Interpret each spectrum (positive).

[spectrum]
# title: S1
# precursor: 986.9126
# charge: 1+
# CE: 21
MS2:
139.913(0.06)
193.827(0.07)
265.252(0.10) [C18H33O+]
402.760(0.06)
575.502(0.12) [C37H67O4+]
576.509(0.18)
578.519(0.08)
603.534(0.35) [C39H71O4+]
604.539(0.40)
687.627(0.56) [C45H83O4+]
688.632(1.00)
702.356(0.06)
714.647(0.08)
716.662(0.22)
759.859(0.07)
970.880(0.09) [C62H116NO6+]
Result: triacylglycerol; TG 60:3; C63H116O6; [M+NH4]+. Retention 13.5 min.

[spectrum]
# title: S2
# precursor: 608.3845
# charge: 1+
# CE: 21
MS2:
87.044(0.03) [C4H7O2+]
89.060(0.35) [C4H9O2+]
113.075(0.02)
131.070(0.02)
133.086(0.36) [C6H13O3+]
133.927(0.02)
171.158(0.02)
175.097(0.03)
177.112(0.11) [C8H17O4+]
265.164(0.02) [C12H25O6+]
353.219(0.02)
496.268(0.04)
552.332(0.04)
591.358(0.17)
608.385(1.00) [C26H58NO14+ precursor]
Result: Formula C26H54O14, ion [M+NH4]+. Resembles HO-PEG13-OH (OCCOCCOCCOCCOCCOCCOCCOCCOCCOCCOCCOCCOCCO) but not peak for peak; possibly an isomer. Retention 21.9 min.

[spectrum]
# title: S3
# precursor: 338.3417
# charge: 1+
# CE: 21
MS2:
57.070(0.02) [C4H9+]
69.070(0.01) [C5H9+]
71.086(0.01) [C5H11+]
81.070(0.01) [C6H9+]
83.085(0.02) [C6H11+]
85.101(0.01) [C6H13+]
95.085(0.01) [C7H11+]
97.101(0.03) [C7H13+]
100.076(0.01) [C5H10NO+]
109.101(0.01) [C8H13+]
111.080(0.01) [C7H11O+]
111.117(0.01) [C8H15+]
114.091(0.01) [C6H12NO+]
121.101(0.01) [C9H13+]
123.117(0.01) [C9H15+]
125.133(0.01) [C9H17+]
128.107(0.01) [C7H14NO+]
135.117(0.01) [C10H15+]
149.132(0.01) [C11H17+]
170.154(0.01) [C10H20NO+]
203.085(0.01)
226.216(0.01) [C14H28NO+]
256.263(0.03) [C16H34NO+]
268.263(0.01) [C17H34NO+]
303.305(0.05) [C22H39+]
321.315(0.07) [C22H41O+]
338.342(1.00) [C22H44NO+ precursor]
Result: Likely formula C22H43NO ([M+H]+, ion C22H44NO+). Likely class: Fatty Acyls. Estimated probability 0.96. Retention 27.6 min.

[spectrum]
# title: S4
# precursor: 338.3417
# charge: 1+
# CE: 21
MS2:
69.070(0.01) [C5H9+]
256.263(0.08) [C16H34NO+]
303.305(0.01) [C22H39+]
321.315(0.01) [C22H41O+]
338.342(1.00) [C22H44NO+ precursor]
Result: Ion formula C22H44NO+; adduct and structure open. Estimated probability 0.98. Retention 14.3 min.
Ranked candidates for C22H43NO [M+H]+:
  N-cyclohexylhexadecanamide, CCCCCCCCCCCCCCCC(=O)NC1CCCCC1: 26%
  something else: 74%

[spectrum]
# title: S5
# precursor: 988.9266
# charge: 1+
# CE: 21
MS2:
109.101(0.03) [C8H13+]
111.117(0.01)
137.132(0.01)
239.237(0.01)
250.056(0.01)
265.253(0.03) [C18H33O+]
377.378(0.03) [C26H49O+]
549.487(0.02) [C35H65O4+]
577.519(0.38) [C37H69O4+]
578.521(0.03)
603.532(0.03)
605.550(0.12) [C39H73O4+]
633.582(0.01)
661.611(0.03) [C43H81O4+]
666.543(0.01)
687.629(0.11) [C45H83O4+]
689.644(0.43) [C45H85O4+]
690.649(0.02)
715.660(0.30) [C47H87O4+]
716.662(0.02)
717.680(0.01)
743.690(0.02) [C49H91O4+]
878.751(0.01)
988.926(1.00) [C63H122NO6+ precursor]
Result: triacylglycerol; TG 60:2; C63H118O6; [M+NH4]+. Retention 13.8 min.

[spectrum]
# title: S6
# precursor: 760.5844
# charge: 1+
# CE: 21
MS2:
80.948(0.01)
86.097(0.03)
89.060(0.02)
149.045(0.02)
166.113(0.01)
184.073(1.00) [C5H15NO4P+]
221.084(0.02)
271.890(0.01)
281.051(0.02)
294.204(0.01)
299.061(0.04)
301.059(0.02)
319.108(0.01)
342.972(0.01)
355.070(0.03)
356.070(0.01)
359.030(0.02)
360.029(0.02)
361.025(0.02)
415.038(0.02)
417.035(0.02)
527.794(0.01)
576.485(0.01)
625.015(0.01)
734.696(0.01)
760.585(0.46) [C42H83NO8P+ precursor]
Result: Likely formula C42H82NO8P ([M+H]+, ion C42H83NO8P+). Likely class: Glycerophospholipids. Estimated probability 0.90. Retention 22.2 min.

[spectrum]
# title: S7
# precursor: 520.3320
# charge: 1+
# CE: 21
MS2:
75.931(0.02)
87.044(0.02) [C4H7O2+]
89.060(0.46) [C4H9O2+]
133.086(0.41) [C6H13O3+]
150.001(0.02)
166.949(0.02)
175.044(0.02)
177.112(0.18) [C8H17O4+]
193.135(0.03)
221.138(0.03) [C10H21O5+]
236.759(0.02)
239.831(0.02)
282.876(0.02)
415.252(0.03)
459.281(0.02)
503.306(0.35) [C22H47O12+]
520.333(1.00) [C22H50NO12+ precursor]
Result: [M+NH4]+ of C22H46O12. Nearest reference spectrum undecaethylene glycol, C(COCCOCCOCCOCCOCCOCCOCCO)OCCOCCOCCO; the fit is partial, so an isomer is as likely. Class: Organooxygen compounds. Retention 21.8 min.

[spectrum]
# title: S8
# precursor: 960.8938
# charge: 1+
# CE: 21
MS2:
160.893(0.07)
161.797(0.06)
174.964(0.06)
278.904(0.07)
319.753(0.08)
404.440(0.07)
549.488(0.17) [C35H65O4+]
550.490(0.23)
577.518(0.53) [C37H69O4+]
578.522(0.83)
579.528(0.08)
605.550(0.09) [C39H73O4+]
606.556(0.07)
634.586(0.09)
647.579(0.08)
660.599(0.20)
661.612(0.55) [C43H81O4+]
662.614(1.00)
687.625(0.43)
688.631(0.94)
689.642(0.08)
690.647(0.18)
716.664(0.19)
854.277(0.07)
Result: [M+NH4]+ of TG 58:2, C61H114O6 (rule-based lipid annotation). Retention 13.4 min.

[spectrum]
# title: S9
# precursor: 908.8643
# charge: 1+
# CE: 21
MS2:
95.085(0.02)
97.101(0.02)
109.101(0.02)
267.269(0.02)
429.089(0.01)
523.471(0.02)
551.503(0.01)
579.535(0.06) [C37H71O4+]
607.565(1.00) [C39H75O4+]
608.568(0.06)
635.596(0.10) [C41H79O4+]
663.630(0.02)
908.864(0.72) [C57H114NO6+ precursor]
Result: Level 3: TG 54:0 | C57H110O6 | [M+NH4]+. Retention 13.3 min.

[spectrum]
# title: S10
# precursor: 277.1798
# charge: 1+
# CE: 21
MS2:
160.027(0.02)
212.023(0.02)
221.117(0.10) [C13H17O3+]
235.169(0.07) [C15H23O2+]
242.062(0.02)
265.783(0.02)
277.180(1.00) [C17H25O3+ precursor]
Result: Ion formula C17H25O3+; adduct and structure open. Estimated probability 0.91. Retention 26.5 min.

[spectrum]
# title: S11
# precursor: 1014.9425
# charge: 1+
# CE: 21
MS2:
123.117(0.05) [C9H15+]
131.938(0.04)
377.379(0.08) [C26H49O+]
574.058(0.05)
603.535(0.34) [C39H71O4+]
604.537(0.55)
688.629(0.07)
715.660(0.40) [C47H87O4+]
716.663(1.00)
831.493(0.04)
Result: [M+NH4]+ of TG 62:3, C65H120O6 (rule-based lipid annotation). Sum composition; the individual chains are not resolved. Retention 13.9 min.

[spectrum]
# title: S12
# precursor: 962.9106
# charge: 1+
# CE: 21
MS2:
102.128(0.01)
109.082(0.01)
109.101(0.02)
123.116(0.02)
147.149(0.01)
167.814(0.01)
167.929(0.01)
239.237(0.02)
284.020(0.01)
303.356(0.01)
313.273(0.02)
377.378(0.03)
523.473(0.01)
549.486(0.03)
551.503(0.22) [C35H67O4+]
552.506(0.02)
577.519(0.11) [C37H69O4+]
579.534(0.14) [C37H71O4+]
605.550(0.02)
652.568(0.01)
661.612(0.20) [C43H81O4+]
662.614(0.02)
663.629(0.12) [C43H83O4+]
689.643(0.65) [C45H85O4+]
690.648(0.04)
717.673(0.04)
785.872(0.01)
962.910(1.00) [C61H120NO6+ precursor]
Result: Level 3: TG 58:1 | C61H116O6 | [M+NH4]+. Retention 13.8 min.

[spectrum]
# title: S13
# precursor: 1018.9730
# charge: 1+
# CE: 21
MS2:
109.101(0.03) [C8H13+]
116.030(0.02)
125.953(0.03)
236.781(0.02)
245.125(0.03)
265.253(0.02) [C18H33O+]
297.800(0.02)
326.183(0.03)
327.093(0.02)
551.503(0.06)
577.520(0.06) [C37H69O4+]
579.535(0.11) [C37H71O4+]
605.550(0.31) [C39H73O4+]
607.567(0.04) [C39H75O4+]
670.462(0.03)
689.642(0.05) [C45H85O4+]
691.659(0.06) [C45H87O4+]
717.674(0.35) [C47H89O4+]
719.690(0.23) [C47H91O4+]
745.705(0.27) [C49H93O4+]
1018.974(1.00) [C65H128NO6+ precursor]
Result: [M+NH4]+ of TG 62:1, C65H124O6 (rule-based lipid annotation). Retention 14.5 min.

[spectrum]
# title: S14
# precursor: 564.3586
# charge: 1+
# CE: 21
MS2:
79.990(0.01)
83.050(0.01)
87.044(0.05) [C4H7O2+]
89.060(0.43) [C4H9O2+ (*CCOCCO)]
90.905(0.01)
93.894(0.01)
131.070(0.02) [C6H11O3+]
133.086(0.42) [C6H13O3+ (*CCOCCOCCO)]
149.117(0.01)
163.084(0.01)
175.096(0.02) [C8H15O4+]
177.112(0.16) [C8H17O4+ (*CCOCCOCCOCCO)]
221.137(0.02) [C10H21O5+ (*CCOCCOCCOCCOCCO)]
265.165(0.02) [C12H25O6+ (*CCOCCOCCOCCOCCOCCO)]
309.189(0.02)
397.244(0.02)
547.333(0.24) [C24H51O13+]
564.358(1.00) [C24H54NO13+ precursor]
Result: Neutral formula C24H50O13 ([M+NH4]+); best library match dodecaethylene glycol, SMILES OCCOCCOCCOCCOCCOCCOCCOCCOCCOCCOCCOCCO. (Organic oxygen compounds / Organooxygen compounds). Retention 21.9 min.

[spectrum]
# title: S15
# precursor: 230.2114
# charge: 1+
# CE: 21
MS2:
63.053(0.10)
65.906(0.10)
158.094(0.09)
198.185(1.00) [C12H24NO+]
212.201(0.68) [C13H26NO+]
230.211(0.67) [C13H28NO2+ precursor]
Result: Likely formula C13H27NO2 ([M+H]+, ion C13H28NO2+). Estimated probability 0.79. Retention 27.8 min.

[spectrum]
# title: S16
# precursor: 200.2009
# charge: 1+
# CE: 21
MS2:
58.065(0.01)
84.081(0.01)
98.096(0.01)
140.143(0.34) [C9H18N+]
168.175(0.01)
200.201(1.00) [C12H26NO+ precursor]
Result: Likely formula C12H25NO ([M+H]+, ion C12H26NO+). Estimated probability 0.88. Retention 18.4 min.

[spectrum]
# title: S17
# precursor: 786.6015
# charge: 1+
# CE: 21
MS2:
184.073(0.97) [C5H15NO4P+]
205.216(0.02)
378.038(0.02)
464.550(0.02)
671.058(0.02)
782.193(0.02)
786.601(1.00) [C44H85NO8P+ precursor]
Result: [M+H]+ of PC 36:2, C44H84NO8P (rule-based lipid annotation). Retention 22.2 min.

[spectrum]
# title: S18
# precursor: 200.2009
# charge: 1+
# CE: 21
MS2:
74.096(0.01)
98.096(0.01)
140.143(0.34) [C9H18N+]
168.175(0.01)
200.201(1.00) [C12H26NO+ precursor]
Result: Ion formula C12H26NO+; adduct and structure open. Estimated probability 1.00. Retention 15.6 min.

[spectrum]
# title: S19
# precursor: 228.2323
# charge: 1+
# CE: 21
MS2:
83.908(0.03)
167.105(0.03)
168.174(0.19) [C11H22N+]
228.232(1.00) [C14H30NO+ precursor]
Result: Ion formula C14H30NO+; adduct and structure open. Estimated probability 0.91. Retention 17.4 min.

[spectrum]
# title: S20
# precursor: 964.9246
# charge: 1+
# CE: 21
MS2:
102.128(0.03)
109.101(0.04) [C8H13+]
119.125(0.02)
183.791(0.02)
282.744(0.02)
363.243(0.02)
378.863(0.02)
430.858(0.02)
551.503(0.34) [C35H67O4+]
579.534(0.28) [C37H71O4+]
593.452(0.02)
663.628(0.22) [C43H83O4+]
691.658(0.74) [C45H87O4+]
692.660(0.07)
719.689(0.02)
762.079(0.03)
964.925(1.00) [C61H122NO6+ precursor]
Result: triacylglycerol; TG 58:0; C61H118O6; [M+NH4]+. Retention 14.1 min.

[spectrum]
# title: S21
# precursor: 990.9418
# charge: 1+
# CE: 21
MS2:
109.101(0.02) [C8H13+]
111.117(0.02) [C8H15+]
123.117(0.02) [C9H15+]
183.173(0.01)
299.355(0.01)
377.379(0.03) [C26H49O+]
551.503(0.07) [C35H67O4+]
577.518(0.13) [C37H69O4+]
579.534(0.24) [C37H71O4+]
605.550(0.08) [C39H73O4+]
689.643(0.29) [C45H85O4+]
690.651(0.02)
691.659(0.14) [C45H87O4+]
717.674(0.39) [C47H89O4+]
718.679(0.04)
990.942(1.00) [C63H124NO6+ precursor]
Result: [M+NH4]+ of TG 60:1, C63H120O6 (rule-based lipid annotation). Retention 14.1 min.

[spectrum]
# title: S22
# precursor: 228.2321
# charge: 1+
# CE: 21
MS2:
168.175(0.17) [C11H22N+]
219.186(0.03)
219.791(0.03)
228.232(1.00) [C14H30NO+ precursor]
Result: Ion formula C14H30NO+; adduct and structure open. Estimated probability 0.93. Retention 21.3 min.

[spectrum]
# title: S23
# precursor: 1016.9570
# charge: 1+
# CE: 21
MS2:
109.101(0.03) [C8H13+]
121.101(0.01)
123.117(0.02) [C9H15+]
152.957(0.01)
239.236(0.02) [C16H31O+]
265.253(0.02) [C18H33O+]
377.378(0.02) [C26H49O+]
531.043(0.01)
549.487(0.02)
577.519(0.15) [C37H69O4+]
603.534(0.05) [C39H71O4+]
605.550(0.22) [C39H73O4+]
605.606(0.02)
606.552(0.02)
619.398(0.01)
621.881(0.01)
631.566(0.02) [C41H75O4+]
687.626(0.02)
689.643(0.09) [C45H85O4+]
713.405(0.01)
715.660(0.20) [C47H87O4+]
717.675(0.37) [C47H89O4+]
718.679(0.06)
743.690(0.17) [C49H91O4+]
744.693(0.03)
745.707(0.02) [C49H93O4+]
999.930(0.02) [C65H123O6+]
1016.958(1.00) [C65H126NO6+ precursor]
Result: triacylglycerol; TG 62:2; C65H122O6; [M+NH4]+. Sum composition; the individual chains are not resolved. Retention 14.2 min.

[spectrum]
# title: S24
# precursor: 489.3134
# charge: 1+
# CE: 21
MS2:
57.070(0.02)
80.948(0.01)
90.904(0.01)
100.112(0.02)
125.916(0.01)
203.085(0.07) [C16H11+]
205.926(0.01)
249.873(0.01)
298.350(0.01)
321.125(0.13) [C17H22O4P+]
372.841(0.01)
377.188(1.00) [C21H30O4P+]
433.250(0.64) [C25H38O4P+]
433.289(0.02)
489.313(0.96) [C29H46O4P+ precursor]
Result: Likely formula C29H45O4P ([M+H]+, ion C29H46O4P+). Estimated probability 0.91. Retention 27.6 min.
Ranked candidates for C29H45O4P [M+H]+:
  bis(2,4-ditert-butylphenyl) methyl phosphate, COP(=O)(Oc1ccc(C(C)(C)C)cc1C(C)(C)C)Oc1ccc(C(C)(C)C)cc1C(C)(C)C: 20%
  something else: 80%

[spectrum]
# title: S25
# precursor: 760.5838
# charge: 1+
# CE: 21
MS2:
149.045(0.13) [C5H9O5+]
184.073(1.00) [C5H15NO4P+]
221.085(0.16)
281.052(0.13)
299.062(0.21)
300.062(0.18)
301.062(0.16)
343.017(0.13)
355.070(0.17)
357.066(0.07)
359.030(0.12)
361.026(0.16)
415.038(0.12)
416.035(0.10)
417.037(0.12)
429.090(0.13)
505.105(0.07)
680.079(0.08)
735.656(0.07)
760.586(0.73) [C42H83NO8P+ precursor]
Result: Fragments are those of a phosphatidylcholine. Mass fits PC 34:1, C42H82NO8P, as [M+H]+. Retention 27.3 min.

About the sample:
Species: Homo sapiens; human cytomegalovirus
Instrument: Thermo Orbitrap Exploris 240
Sample: treatment: HCMV infection with vehicle (water); method: positive mode, reversed phase C18; time: 72 hours post infection; strain: primary human foreskin fibroblasts (HFF); material: cultured primary fibroblast cells; chromatography: Reversed phase; Phenomenex Kinetex C18 (100 x 2.1mm,2.6um)
Data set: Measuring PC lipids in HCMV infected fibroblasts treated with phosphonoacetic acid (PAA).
